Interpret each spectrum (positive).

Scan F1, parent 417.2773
strong (>30%): 221.095 [C16H13O+] 417.275 [precursor] 385.250 [C28H33O+ (loss of CH4O)] 346.190 [C24H26O2+•]
medium (5-30%): 315.172 [C23H23O+] 287.177 [C22H23+] 301.157 [C22H21O+] 121.064 [C8H9O+] 97.100 [C7H13+] 369.219 [C27H29O+ (loss of C2H8O)]
weak (<5%): 297.162 261.126 [C19H17O+] 367.239 273.126 105.069 273.162 370.226 83.085
Result: Precursor ion composition C29H37O2+; no structure assigned. Retention 664 s.

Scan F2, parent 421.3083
strong (>30%): 421.308 [precursor] 403.297 [C29H39O+ (loss of H2O)] 83.085 [C6H11+]
medium (5-30%): 199.111 [C14H15O+] 281.152 [C19H21O2+] 265.157 [C19H21O+] 237.126 [C17H17O+] 263.142 [C19H19O+] 173.095 [C12H13O+] 227.142 [C16H19O+] 319.204 [C23H27O+] 213.126 [C15H17O+] 69.069 [C5H9+] 183.116 [C14H15+] 97.101 [C7H13+] 109.100 [C8H13+]
weak (<5%): 225.126 [C16H17O+] 95.085 [C7H11+]
Result: Composition C29H41O2+; not identified further. Retention 646 s.

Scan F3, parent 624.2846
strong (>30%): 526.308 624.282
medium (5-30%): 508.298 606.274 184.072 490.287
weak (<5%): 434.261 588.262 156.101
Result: No confident match or formula. Retention 556 s.

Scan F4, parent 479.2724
strong (>30%): 479.271 [precursor] 399.305 [C21H44NaO5+ (loss of HPO3)]
medium (5-30%): 400.308 279.058 [C8H17NaO7P+]
weak (<5%): 337.270 381.294
Result: C21H45NaO8P+; most likely C21H45O8P as [M+Na]+. No structure assigned. Class: Organic phosphoric acids and derivatives. Retention 576 s.
Chance of each structure for C21H45O8P [M+Na]+: CCCCCCCCCCCCCOCCOCCOCCOCCOP(=O)(O)O 0.45; CC(C)CCCCCCCCCCOCCOCCOCCOCCOP(=O)(O)O (in silico) 0.06; other 0.49

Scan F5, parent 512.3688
strong (>30%): 104.106 [C5H14NO+]
medium (5-30%): 512.368 [precursor] 184.072 [C5H15NO4P+] 86.096 [C5H12N+]
Result: Composition C25H55NO7P+; not identified further. Class: Glycerophospholipids. Retention 555 s.

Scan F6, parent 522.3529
strong (>30%): 184.072 [C5H15NO4P+] 104.106 [C5H14NO+]
medium (5-30%): 441.311 [C25H46O4P+ (loss of CH7NO3)] 142.946 323.081 507.191 335.852
weak (<5%): 191.003 442.312 328.856 367.340 480.478 209.222 497.917 76.066 163.075 [C10H11O2+] 135.007 302.172
Result: [M+H]+ of LPC 18:1, C26H52NO7P (rule-based lipid annotation). Retention 567 s.

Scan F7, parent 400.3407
strong (>30%): 400.340 [precursor] 85.028 [C4H5O2+] 297.296
medium (5-30%): 341.267 [C20H37O4+ (loss of C3H9N)] 296.293 [C19H38NO+] 239.236 [C16H31O+]
weak (<5%): 144.101 [C7H14NO2+] 60.080 [C3H10N+] 99.043
Result: Level 3: CAR 16:0 | C23H45NO4 | [M+H]+. Retention 548 s.

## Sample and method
Source given for the study: environmental samples
Instrument: LTQ Orbitrap Elite
Material: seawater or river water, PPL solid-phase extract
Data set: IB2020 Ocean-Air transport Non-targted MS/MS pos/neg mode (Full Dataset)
